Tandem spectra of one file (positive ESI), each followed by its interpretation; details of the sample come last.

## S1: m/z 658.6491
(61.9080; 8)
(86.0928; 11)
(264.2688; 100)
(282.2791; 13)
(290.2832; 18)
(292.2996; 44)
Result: Level 3: Cer 44:2;O2 | C44H85NO3 | [M+H-H2O]+.
Peaks:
- 264.2688 C18H34N+
- 282.2791 C18H36NO+
- 290.2832 C20H36N+
- 292.2996 C20H38N+

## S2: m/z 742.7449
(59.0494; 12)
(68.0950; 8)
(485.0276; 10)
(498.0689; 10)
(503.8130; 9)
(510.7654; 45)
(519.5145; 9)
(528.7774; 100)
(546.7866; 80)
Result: No annotation.

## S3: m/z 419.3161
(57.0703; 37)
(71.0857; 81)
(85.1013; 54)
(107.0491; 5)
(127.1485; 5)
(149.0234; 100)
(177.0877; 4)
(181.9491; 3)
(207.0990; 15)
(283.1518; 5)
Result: Formula only (level 4): C26H42O4, [M+H]+.
Peaks:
- 57.0703 C4H9+
- 71.0857 C5H11+
- 85.1013 C6H13+
- 107.0491 C7H7O+
- 127.1485 C9H19+
- 149.0234 C8H5O3+

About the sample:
Source: Homo sapiens
Mass spectrometer: Thermo Q Exactive Orbitrap
Preparation in this study: Monophasic extraction from cell plates with butanol-methanol 1:1; reversed-phase Acquity CSH C18 (100 x 2.1 mm, 1.7 um) LC, Thermo Q Exactive Orbitrap, positive mode.
Extract: butanol-methanol 1:1
Material: prostate cancer cells
Genotype: THEM6 knockout 2 (CRISPR)
Strain: 22Rv1
Sample: condition: 22rv1_T6_KO2
Dataset: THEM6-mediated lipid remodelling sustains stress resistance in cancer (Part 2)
